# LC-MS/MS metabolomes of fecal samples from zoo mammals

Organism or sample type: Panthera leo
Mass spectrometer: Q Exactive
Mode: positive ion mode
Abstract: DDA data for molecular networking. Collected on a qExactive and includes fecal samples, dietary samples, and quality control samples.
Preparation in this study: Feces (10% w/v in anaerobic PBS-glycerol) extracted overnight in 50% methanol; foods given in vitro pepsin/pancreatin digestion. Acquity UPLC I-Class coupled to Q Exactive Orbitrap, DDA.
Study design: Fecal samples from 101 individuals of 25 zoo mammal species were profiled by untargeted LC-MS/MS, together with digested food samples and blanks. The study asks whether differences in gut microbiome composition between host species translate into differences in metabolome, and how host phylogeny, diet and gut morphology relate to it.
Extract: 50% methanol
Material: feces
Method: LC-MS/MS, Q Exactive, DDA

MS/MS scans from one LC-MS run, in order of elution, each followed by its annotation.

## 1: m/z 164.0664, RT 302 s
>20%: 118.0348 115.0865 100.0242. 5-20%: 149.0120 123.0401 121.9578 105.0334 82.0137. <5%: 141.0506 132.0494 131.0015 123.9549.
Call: Unknown.

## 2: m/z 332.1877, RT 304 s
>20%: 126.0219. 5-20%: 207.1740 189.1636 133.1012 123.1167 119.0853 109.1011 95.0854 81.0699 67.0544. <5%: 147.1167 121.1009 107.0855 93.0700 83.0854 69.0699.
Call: Level 3: related to FA 18:2 amide of taurine, with -C4H8 (-56.0626 Da). Ion C16H30NO4S+, neutral C16H29NO4S. Likely change: C4H8 fewer (shorter chain).
Fragment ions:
  67.0544: C5H7+
  69.0699: C5H9+
  81.0699: C6H9+
  83.0854: C6H11+
  93.0700: C7H9+
  95.0854: C7H11+
  107.0855: C8H11+
  109.1011: C8H13+
  119.0853: C9H11+
  121.1009: C9H13+
  123.1167: C9H15+
  126.0219: C2H8NO3S+
  133.1012: C10H13+
  147.1167: C11H15+
  189.1636: C14H21+
  207.1740: C14H23O+

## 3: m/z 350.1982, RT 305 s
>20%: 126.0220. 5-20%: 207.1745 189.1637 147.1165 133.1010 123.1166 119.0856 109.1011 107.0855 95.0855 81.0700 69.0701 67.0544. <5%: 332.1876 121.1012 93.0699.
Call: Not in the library, but it fragments like FA 14:1 amide of taurine offset by +15.9949 = +O. Ion C16H32NO5S+, neutral C16H31NO5S. The link is tentative.
Fragment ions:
  81.0700: C6H9+
  93.0699: C7H9+
  95.0855: C7H11+
  107.0855: C8H11+
  109.1011: C8H13+
  121.1012: C9H13+
  123.1166: C9H15+
  126.0220: C2H8NO3S+
  207.1745: C14H23O+

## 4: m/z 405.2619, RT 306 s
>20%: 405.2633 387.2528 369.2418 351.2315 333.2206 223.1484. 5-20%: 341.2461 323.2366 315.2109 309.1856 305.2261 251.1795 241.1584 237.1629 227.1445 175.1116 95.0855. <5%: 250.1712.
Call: Likely formula C24H36O5 ([M+H]+, ion C24H37O5+). Estimated probability 0.83.
Fragment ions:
  95.0855: C7H11+
  175.1116: C12H15O+
  241.1584: C17H21O+
  305.2261: C23H29+
  309.1856: C21H25O2+ (loss of C3H12O3)
  315.2109: C24H27+ (loss of H10O5)
  323.2366: C23H31O+ (loss of CH6O4)
  333.2206: C24H29O+ (loss of H8O4)
  351.2315: C24H31O2+ (loss of 3 H2O)
  369.2418: C24H33O3+ (loss of 2 H2O)
  387.2528: C24H35O4+ (loss of H2O)
  405.2633: precursor
Candidates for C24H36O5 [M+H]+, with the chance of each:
  0.15 12alpha-hydroxy-3,7-diketocholanic acid, CC(CCC(=O)O)C1CCC2C3C(=O)CC4CC(=O)CCC4(C)C3CC(O)C12C
  0.09 3alpha,12alpha-Dihydroxy-6-oxo-5beta-chol-7-en-24-oic Acid, CC(CCC(=O)O)C1CCC2C3=CC(=O)C4CC(O)CCC4(C)C3CC(O)C21C
  0.04 6,7-diketolithocholic acid, CC(CCC(=O)O)C1CCC2C3C(=O)C(=O)C4CC(O)CCC4(C)C3CCC12C
  0.04 3alpha-Hydroxy-1,7-dioxo-5beta-cholan-24-oic Acid, CC(CCC(=O)O)C1CCC2C3C(=O)CC4CC(O)CC(=O)C4(C)C3CCC12C
  0.03 2beta,3beta-Dihydroxy-6-oxo-5alpha-chol-7-en-24-oic acid, CC(CCC(=O)O)C1CCC2C3=CC(=O)C4CC(O)C(O)CC4(C)C3CCC21C
  0.65 other

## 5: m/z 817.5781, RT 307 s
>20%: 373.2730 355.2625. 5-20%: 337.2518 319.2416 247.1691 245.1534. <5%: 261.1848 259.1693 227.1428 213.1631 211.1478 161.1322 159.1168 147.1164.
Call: Composition C48H81O10+; not identified further. Estimated probability 1.00.
Fragment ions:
  245.1534: C16H21O2+
  247.1691: C16H23O2+
  319.2416: C24H31+
  337.2518: C24H33O+
  355.2625: C24H35O2+
  373.2730: C24H37O3+
Candidates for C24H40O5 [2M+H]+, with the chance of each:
  0.30 cholic acid, CC(CCC(=O)O)C1CCC2C3C(O)CC4CC(O)CCC4(C)C3CC(O)C12C
  0.70 other

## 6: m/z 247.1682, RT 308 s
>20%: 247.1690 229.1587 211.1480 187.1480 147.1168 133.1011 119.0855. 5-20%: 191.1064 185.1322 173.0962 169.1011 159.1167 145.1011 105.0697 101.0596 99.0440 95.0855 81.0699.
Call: Composition C16H23O2+; not identified further. Estimated probability 1.00.
Fragment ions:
  81.0699: C6H9+
  95.0855: C7H11+
  99.0440: C5H7O2+
  101.0596: C5H9O2+
  105.0697: C8H9+
  119.0855: C9H11+
  133.1011: C10H13+
  145.1011: C11H13+
  147.1168: C11H15+
  159.1167: C12H15+ (loss of C4H8O2)
  169.1011: C13H13+ (loss of C3H10O2)
  173.0962: C12H13O+ (loss of C4H10O)
  185.1322: C14H17+ (loss of C2H6O2)
  187.1480: C14H19+ (loss of C2H4O2)
  191.1064: C12H15O2+ (loss of C4H8)
  211.1480: C16H19+ (loss of 2 H2O)
  229.1587: C16H21O+ (loss of H2O)
  247.1690: precursor

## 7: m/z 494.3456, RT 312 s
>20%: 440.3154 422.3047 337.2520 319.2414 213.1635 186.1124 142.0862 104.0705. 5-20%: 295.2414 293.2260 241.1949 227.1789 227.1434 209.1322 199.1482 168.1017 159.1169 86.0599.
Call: Likely formula C28H47NO6 ([M+H]+, ion C28H48NO6+). Class: Steroids and steroid derivatives. Estimated probability 0.98.
Fragment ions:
  86.0599: C4H8NO+
  104.0705: C4H10NO2+
  142.0862: C7H12NO2+
  159.1169: C12H15+
  168.1017: C9H14NO2+
  186.1124: C9H16NO3+
  199.1482: C15H19+
  209.1322: C16H17+
  213.1635: C16H21+
  227.1434: C16H19O+
  227.1789: C17H23+
  241.1949: C18H25+
  422.3047: C28H40NO2+ (loss of H8O4)
  440.3154: C28H42NO3+ (loss of 3 H2O)
Candidates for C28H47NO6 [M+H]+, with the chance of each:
  0.05 CCOC(=O)CNC(=O)CCC(C)C1CCC2C3C(O)CC4CC(O)CCC4(C)C3CC(O)C12C
  0.05 CC(CCC(=O)NCCCC(=O)O)C1CCC2C3C(O)CC4CC(O)CCC4(C)C3CC(O)C12C (in silico)
  0.90 other

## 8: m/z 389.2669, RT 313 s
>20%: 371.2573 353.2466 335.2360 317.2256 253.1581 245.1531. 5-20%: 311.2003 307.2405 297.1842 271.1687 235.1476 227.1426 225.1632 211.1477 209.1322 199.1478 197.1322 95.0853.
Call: Composition C24H37O4+; not identified further. Estimated probability 1.00.
Fragment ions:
  95.0853: C7H11+
  197.1322: C15H17+
  199.1478: C15H19+
  209.1322: C16H17+
  211.1477: C16H19+
  225.1632: C17H21+
  227.1426: C16H19O+
  245.1531: C16H21O2+
  271.1687: C18H23O2+
  311.2003: C21H27O2+ (loss of C3H10O2)
  317.2256: C24H29+ (loss of H8O4)
  335.2360: C24H31O+ (loss of 3 H2O)
  353.2466: C24H33O2+ (loss of 2 H2O)
  371.2573: C24H35O3+ (loss of H2O)

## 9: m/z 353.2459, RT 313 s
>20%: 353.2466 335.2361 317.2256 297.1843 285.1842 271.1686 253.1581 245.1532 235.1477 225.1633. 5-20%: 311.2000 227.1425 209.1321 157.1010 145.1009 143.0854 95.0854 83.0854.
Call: Composition C24H33O2+; not identified further. Estimated probability 0.99.
Fragment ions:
  83.0854: C6H11+
  95.0854: C7H11+
  143.0854: C11H11+
  145.1009: C11H13+
  157.1010: C12H13+
  209.1321: C16H17+
  225.1633: C17H21+
  227.1425: C16H19O+
  235.1477: C18H19+
  245.1532: C16H21O2+
  253.1581: C18H21O+
  271.1686: C18H23O2+ (loss of C6H10)
  285.1842: C19H25O2+ (loss of C5H8)
  297.1843: C20H25O2+ (loss of C4H8)
  311.2000: C21H27O2+ (loss of C3H6)
  317.2256: C24H29+ (loss of 2 H2O)
  335.2361: C24H31O+ (loss of H2O)
  353.2466: precursor

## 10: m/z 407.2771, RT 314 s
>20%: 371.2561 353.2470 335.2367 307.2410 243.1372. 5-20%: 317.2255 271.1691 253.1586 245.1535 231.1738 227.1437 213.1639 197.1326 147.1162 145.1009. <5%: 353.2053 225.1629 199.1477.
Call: Level 3: C24H38O5 | [M+H]+ | 3-alpha-7-beta-12-keto or isomer | CC(CCC(=O)O)C1CCC2C3C(O)CC4CC(O)CCC4(C)C3CC(=O)C12C.
Fragment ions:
  145.1009: C11H13+
  147.1162: C11H15+
  197.1326: C15H17+
  199.1477: C15H19+
  213.1639: C16H21+
  231.1738: C16H23O+
  245.1535: C16H21O2+
  307.2410: C23H31+
  317.2255: C24H29+ (loss of H10O5)
  335.2367: C24H31O+ (loss of H8O4)
  353.2470: C24H33O2+ (loss of 3 H2O)

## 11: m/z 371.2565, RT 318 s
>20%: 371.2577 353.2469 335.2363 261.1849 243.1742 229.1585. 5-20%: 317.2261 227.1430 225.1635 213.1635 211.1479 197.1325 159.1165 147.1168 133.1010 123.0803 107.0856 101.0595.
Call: Composition C24H35O3+; not identified further. Estimated probability 1.00.
Fragment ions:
  101.0595: C5H9O2+
  107.0856: C8H11+
  123.0803: C8H11O+
  133.1010: C10H13+
  147.1168: C11H15+
  159.1165: C12H15+
  197.1325: C15H17+
  211.1479: C16H19+
  213.1635: C16H21+
  225.1635: C17H21+
  227.1430: C16H19O+
  229.1585: C16H21O+
  243.1742: C17H23O+
  261.1849: C17H25O2+
  317.2261: C24H29+ (loss of 3 H2O)
  335.2363: C24H31O+ (loss of 2 H2O)
  353.2469: C24H33O2+ (loss of H2O)
  371.2577: precursor

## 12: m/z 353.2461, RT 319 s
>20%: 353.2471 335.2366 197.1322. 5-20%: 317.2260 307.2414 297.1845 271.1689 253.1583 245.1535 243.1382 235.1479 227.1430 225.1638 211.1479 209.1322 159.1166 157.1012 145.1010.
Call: Composition C24H33O2+; not identified further. Estimated probability 0.99.
Fragment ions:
  145.1010: C11H13+
  157.1012: C12H13+
  159.1166: C12H15+
  197.1322: C15H17+
  209.1322: C16H17+
  211.1479: C16H19+
  225.1638: C17H21+
  227.1430: C16H19O+
  235.1479: C18H19+
  243.1382: C16H19O2+
  245.1535: C16H21O2+
  253.1583: C18H21O+
  271.1689: C18H23O2+ (loss of C6H10)
  297.1845: C20H25O2+ (loss of C4H8)
  307.2414: C23H31+ (loss of CH2O2)
  317.2260: C24H29+ (loss of 2 H2O)
  335.2366: C24H31O+ (loss of H2O)
  353.2471: precursor

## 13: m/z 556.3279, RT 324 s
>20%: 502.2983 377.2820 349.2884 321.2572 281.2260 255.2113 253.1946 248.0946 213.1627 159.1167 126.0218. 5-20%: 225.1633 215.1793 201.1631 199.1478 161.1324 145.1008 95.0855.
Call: Composition C29H50NO7S+; not identified further. Estimated probability 1.00.
Fragment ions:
  95.0855: C7H11+
  126.0218: C2H8NO3S+
  145.1008: C11H13+
  159.1167: C12H15+
  161.1324: C12H17+
  199.1478: C15H19+
  201.1631: C15H21+
  213.1627: C16H21+
  215.1793: C16H23+
  225.1633: C17H21+
  248.0946: C10H18NO4S+
  253.1946: C19H25+
  255.2113: C19H27+
  281.2260: C21H29+
  349.2884: C26H37+
  502.2983: C29H44NO4S+ (loss of 3 H2O)

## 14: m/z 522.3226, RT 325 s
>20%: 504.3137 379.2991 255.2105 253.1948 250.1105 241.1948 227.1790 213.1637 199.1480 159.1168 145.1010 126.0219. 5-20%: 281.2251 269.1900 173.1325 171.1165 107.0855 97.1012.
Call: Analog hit: Taurocholic acid | CC(CCC(=O)NCCS(=O)(=O)O)C1CCC2C3C(O)CC4CC(O)CCC4(C)C3CC(O)C12C | [M+H-2H2O]+ | delta +42.0470 | +C3H6. That gives C29H48NO5S+. The formula is firmer than the structure.
Fragment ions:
  107.0855: C8H11+
  126.0219: C2H8NO3S+
  145.1010: C11H13+
  159.1168: C12H15+
  171.1165: C13H15+
  173.1325: C13H17+
  199.1480: C15H19+
  213.1637: C16H21+
  227.1790: C17H23+
  241.1948: C18H25+
  250.1105: C10H20NO4S+
  253.1948: C19H25+
  255.2105: C19H27+
  269.1900: C19H25O+
  379.2991: C27H39O+
  504.3137: C29H46NO4S+ (loss of H2O)

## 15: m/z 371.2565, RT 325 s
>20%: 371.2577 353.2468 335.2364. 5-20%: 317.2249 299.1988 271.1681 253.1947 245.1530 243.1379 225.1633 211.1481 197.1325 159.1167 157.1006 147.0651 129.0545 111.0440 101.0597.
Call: Level 3: related to the [M+H-H2O]+ ion of 12-Ketolithocholic acid, CC(CCC(=O)O)C1CCC2C3CCC4CC(O)CCC4(C)C3CC(=O)C12C, with -H2 (-2.0157 Da). Ion formula C24H35O3+. Treat the relationship as a lead only.
Fragment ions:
  157.1006: C12H13+
  159.1167: C12H15+
  197.1325: C15H17+
  211.1481: C16H19+
  225.1633: C17H21+
  245.1530: C16H21O2+
  253.1947: C19H25+
  271.1681: C18H23O2+
  335.2364: C24H31O+ (loss of 2 H2O)
  353.2468: C24H33O2+ (loss of H2O)
  371.2577: precursor

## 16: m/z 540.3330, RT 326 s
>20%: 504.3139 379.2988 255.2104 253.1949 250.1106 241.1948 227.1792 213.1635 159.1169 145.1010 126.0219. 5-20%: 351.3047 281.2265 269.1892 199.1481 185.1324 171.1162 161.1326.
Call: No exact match. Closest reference: Taurocholic acid, CC(CCC(=O)NCCS(=O)(=O)O)C1CCC2C3C(O)CC4CC(O)CCC4(C)C3CC(O)C12C ([M+H-H2O]+ 498.2884), shifted by +42.0470 (+C3H6). That gives C29H50NO6S+. The scaffold is a hypothesis.
Fragment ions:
  126.0219: C2H8NO3S+
  145.1010: C11H13+
  159.1169: C12H15+
  161.1326: C12H17+
  171.1162: C13H15+
  185.1324: C14H17+
  199.1481: C15H19+
  213.1635: C16H21+
  227.1792: C17H23+
  241.1948: C18H25+
  250.1106: C10H20NO4S+
  253.1949: C19H25+
  255.2104: C19H27+
  269.1892: C19H25O+
  351.3047: C26H39+
  379.2988: C27H39O+
  504.3139: C29H46NO4S+ (loss of 2 H2O)

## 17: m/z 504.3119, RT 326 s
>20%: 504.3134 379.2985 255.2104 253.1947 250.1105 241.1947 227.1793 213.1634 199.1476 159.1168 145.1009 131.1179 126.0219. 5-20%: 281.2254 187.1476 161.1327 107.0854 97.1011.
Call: Tentative composition C29H46NO4S+. This ion alone may not settle the call. Estimated probability 0.65.
Fragment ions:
  97.1011: C7H13+
  107.0854: C8H11+
  126.0219: C2H8NO3S+
  145.1009: C11H13+
  159.1168: C12H15+
  161.1327: C12H17+
  187.1476: C14H19+
  199.1476: C15H19+
  213.1634: C16H21+
  227.1793: C17H23+
  241.1947: C18H25+
  250.1105: C10H20NO4S+
  253.1947: C19H25+
  255.2104: C19H27+
  281.2254: C21H29+
  379.2985: C27H39O+
  504.3134: precursor

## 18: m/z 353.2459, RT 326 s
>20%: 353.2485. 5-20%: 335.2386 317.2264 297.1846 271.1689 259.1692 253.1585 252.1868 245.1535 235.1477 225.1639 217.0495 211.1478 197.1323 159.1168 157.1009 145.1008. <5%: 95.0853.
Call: Composition C24H33O2+; not identified further. Estimated probability 0.99.
Fragment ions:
  95.0853: C7H11+
  145.1008: C11H13+
  157.1009: C12H13+
  159.1168: C12H15+
  197.1323: C15H17+
  211.1478: C16H19+
  225.1639: C17H21+
  235.1477: C18H19+
  245.1535: C16H21O2+
  252.1868: C19H24+•
  253.1585: C18H21O+
  259.1692: C17H23O2+ (loss of C7H10)
  271.1689: C18H23O2+ (loss of C6H10)
  297.1846: C20H25O2+ (loss of C4H8)
  317.2264: C24H29+ (loss of 2 H2O)
  353.2485: precursor

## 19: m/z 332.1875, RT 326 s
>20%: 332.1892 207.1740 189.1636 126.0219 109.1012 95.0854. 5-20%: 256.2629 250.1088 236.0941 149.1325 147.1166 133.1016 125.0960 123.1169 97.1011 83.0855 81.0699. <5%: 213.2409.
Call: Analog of FA 18:2 amide of taurine; mass difference -56.0626, -C4H8. That gives C16H29NO4S ([M+H]+). The formula is firmer than the structure.
Fragment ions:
  81.0699: C6H9+
  83.0855: C6H11+
  95.0854: C7H11+
  97.1011: C7H13+
  109.1012: C8H13+
  123.1169: C9H15+
  125.0960: C8H13O+
  126.0219: C2H8NO3S+
  133.1016: C10H13+
  147.1166: C11H15+
  149.1325: C11H17+
  189.1636: C14H21+
  207.1740: C14H23O+
  332.1892: precursor

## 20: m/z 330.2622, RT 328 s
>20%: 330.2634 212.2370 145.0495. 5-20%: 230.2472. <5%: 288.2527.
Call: Likely formula C18H35NO4 ([M+H]+, ion C18H36NO4+). Estimated probability 0.97.
Fragment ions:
  145.0495: C6H9O4+
  212.2370: C14H30N+
  230.2472: C14H32NO+
  330.2634: precursor

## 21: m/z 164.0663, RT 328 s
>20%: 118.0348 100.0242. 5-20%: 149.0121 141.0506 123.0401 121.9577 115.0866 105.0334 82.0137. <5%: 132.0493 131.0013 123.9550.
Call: No annotation.

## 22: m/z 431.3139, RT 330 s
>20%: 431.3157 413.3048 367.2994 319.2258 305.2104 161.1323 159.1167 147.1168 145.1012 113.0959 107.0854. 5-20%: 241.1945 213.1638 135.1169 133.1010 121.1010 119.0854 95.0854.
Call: Composition C27H43O4+; not identified further. Estimated probability 1.00.
Fragment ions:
  95.0854: C7H11+
  107.0854: C8H11+
  113.0959: C7H13O+
  119.0854: C9H11+
  121.1010: C9H13+
  133.1010: C10H13+
  135.1169: C10H15+
  145.1012: C11H13+
  147.1168: C11H15+
  159.1167: C12H15+
  161.1323: C12H17+
  213.1638: C16H21+
  241.1945: C18H25+
  305.2104: C19H29O3+
  319.2258: C20H31O3+
  367.2994: C26H39O+ (loss of CH2O2 + H2O)
  413.3048: C27H41O3+ (loss of H2O)
  431.3157: precursor

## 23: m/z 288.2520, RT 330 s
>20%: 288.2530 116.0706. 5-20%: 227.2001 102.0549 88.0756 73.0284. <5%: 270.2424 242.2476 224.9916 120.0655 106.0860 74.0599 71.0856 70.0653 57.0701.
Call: Likely formula C16H33NO3 ([M+H]+, ion C16H34NO3+). Estimated probability 0.90.
Fragment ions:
  57.0701: C4H9+
  70.0653: C4H8N+
  73.0284: C3H5O2+
  88.0756: C4H10NO+
  102.0549: C4H8NO2+
  106.0860: C4H12NO2+
  116.0706: C5H10NO2+
  120.0655: C4H10NO3+
  227.2001: C14H27O2+ (loss of C2H7NO)
  242.2476: C15H32NO+ (loss of CH2O2)
  270.2424: C16H32NO2+ (loss of H2O)
  288.2530: precursor
Candidates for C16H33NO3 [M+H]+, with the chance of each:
  0.11 2-(dodecylamino)-3-hydroxybutanoic acid, CCCCCCCCCCCCNC(C(=O)O)C(C)O
  0.08 Lauryl diethanolamide, CCCCCCCCCCCC(=O)N(CCO)CCO
  0.81 other

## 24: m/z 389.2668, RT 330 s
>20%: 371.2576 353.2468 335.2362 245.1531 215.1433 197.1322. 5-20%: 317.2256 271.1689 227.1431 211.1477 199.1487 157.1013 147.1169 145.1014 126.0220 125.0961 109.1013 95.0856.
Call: Composition C24H37O4+; not identified further. Estimated probability 1.00.
Fragment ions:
  95.0856: C7H11+
  109.1013: C8H13+
  125.0961: C8H13O+
  145.1014: C11H13+
  147.1169: C11H15+
  157.1013: C12H13+
  197.1322: C15H17+
  199.1487: C15H19+
  211.1477: C16H19+
  215.1433: C15H19O+
  227.1431: C16H19O+
  245.1531: C16H21O2+
  271.1689: C18H23O2+
  317.2256: C24H29+ (loss of H8O4)
  335.2362: C24H31O+ (loss of 3 H2O)
  353.2468: C24H33O2+ (loss of 2 H2O)
  371.2576: C24H35O3+ (loss of H2O)

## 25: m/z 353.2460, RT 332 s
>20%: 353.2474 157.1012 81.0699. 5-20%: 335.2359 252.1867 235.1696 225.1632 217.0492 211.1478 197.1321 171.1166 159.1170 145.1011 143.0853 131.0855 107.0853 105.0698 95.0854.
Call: Composition C24H33O2+; not identified further. Class: Steroids and steroid derivatives. May be an in-source fragment. Estimated probability 0.99.
Fragment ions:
  81.0699: C6H9+
  95.0854: C7H11+
  105.0698: C8H9+
  107.0853: C8H11+
  131.0855: C10H11+
  143.0853: C11H11+
  145.1011: C11H13+
  157.1012: C12H13+
  159.1170: C12H15+
  171.1166: C13H15+
  197.1321: C15H17+
  211.1478: C16H19+
  225.1632: C17H21+
  235.1696: C15H23O2+
  252.1867: C19H24+•
  335.2359: C24H31O+ (loss of H2O)
  353.2474: precursor

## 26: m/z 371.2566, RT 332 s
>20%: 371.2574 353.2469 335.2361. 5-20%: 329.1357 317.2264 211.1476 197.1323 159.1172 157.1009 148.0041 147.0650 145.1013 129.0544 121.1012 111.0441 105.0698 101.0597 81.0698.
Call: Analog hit: Muricholic acid | CC(CCC(=O)O)C1CCC2C3C(O)C(O)C4CC(O)CCC4(C)C3CCC12C | [M+H-2H2O]+ | delta -2.0157 | -H2. That gives C24H35O3+. The link is tentative. May be an in-source fragment of 24.
Fragment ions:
  81.0698: C6H9+
  101.0597: C5H9O2+
  105.0698: C8H9+
  121.1012: C9H13+
  145.1013: C11H13+
  157.1009: C12H13+
  159.1172: C12H15+
  197.1323: C15H17+
  211.1476: C16H19+
  317.2264: C24H29+ (loss of 3 H2O)
  335.2361: C24H31O+ (loss of 2 H2O)
  353.2469: C24H33O2+ (loss of H2O)
  371.2574: precursor

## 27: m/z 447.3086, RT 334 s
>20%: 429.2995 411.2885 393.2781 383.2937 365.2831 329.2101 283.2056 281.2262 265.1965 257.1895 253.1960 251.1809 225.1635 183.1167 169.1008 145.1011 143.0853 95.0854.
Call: Composition C27H43O5+; not identified further. Estimated probability 0.99.
Fragment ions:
  95.0854: C7H11+
  143.0853: C11H11+
  145.1011: C11H13+
  169.1008: C13H13+
  183.1167: C14H15+
  225.1635: C17H21+
  257.1895: C18H25O+
  281.2262: C21H29+
  283.2056: C20H27O+
  329.2101: C21H29O3+
  365.2831: C26H37O+ (loss of CH6O4)
  383.2937: C26H39O2+ (loss of CH2O2 + H2O)
  393.2781: C27H37O2+ (loss of 3 H2O)
  411.2885: C27H39O3+ (loss of 2 H2O)
  429.2995: C27H41O4+ (loss of H2O)

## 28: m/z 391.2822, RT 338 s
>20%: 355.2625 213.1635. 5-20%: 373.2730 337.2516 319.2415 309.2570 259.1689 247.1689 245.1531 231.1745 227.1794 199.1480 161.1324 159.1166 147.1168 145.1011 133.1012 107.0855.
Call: [M+H-H2O]+, C24H40O5, CC(CCC(=O)O)C1CCC2C3C(O)CC4CC(O)CCC4(C)C3CC(O)C12C, cholic acid [level 2] Alternative with the same formula: 1,3,12-Trihydroxycholan-24-oic acid (CC(CCC(=O)O)C1CCC2C3CCC4CC(O)CC(O)C4(C)C3CC(O)C12C).
Fragment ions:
  107.0855: C8H11+
  133.1012: C10H13+
  145.1011: C11H13+
  147.1168: C11H15+
  159.1166: C12H15+
  161.1324: C12H17+
  199.1480: C15H19+
  213.1635: C16H21+
  227.1794: C17H23+
  245.1531: C16H21O2+
  247.1689: C16H23O2+
  259.1689: C17H23O2+
  309.2570: C23H33+ (loss of CH6O4)
  319.2415: C24H31+ (loss of H8O4)
  337.2516: C24H33O+ (loss of 3 H2O)
  355.2625: C24H35O2+ (loss of 2 H2O)
  373.2730: C24H37O3+ (loss of H2O)

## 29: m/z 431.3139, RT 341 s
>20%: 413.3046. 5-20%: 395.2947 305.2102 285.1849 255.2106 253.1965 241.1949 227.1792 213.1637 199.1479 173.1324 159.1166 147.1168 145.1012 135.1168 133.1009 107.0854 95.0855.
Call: [M+H-2H2O]+ of C27H46O6; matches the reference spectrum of CC(CCCC(CO)C(=O)O)C1CCC2C3C(O)CC4CC(O)CCC4(C)C3CC(O)C12C.
Fragment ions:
  95.0855: C7H11+
  107.0854: C8H11+
  133.1009: C10H13+
  135.1168: C10H15+
  145.1012: C11H13+
  147.1168: C11H15+
  159.1166: C12H15+
  173.1324: C13H17+
  199.1479: C15H19+
  213.1637: C16H21+
  227.1792: C17H23+
  241.1949: C18H25+
  255.2106: C19H27+
  285.1849: C19H25O2+
  305.2102: C19H29O3+
  395.2947: C27H39O2+ (loss of 2 H2O)
  413.3046: C27H41O3+ (loss of H2O)
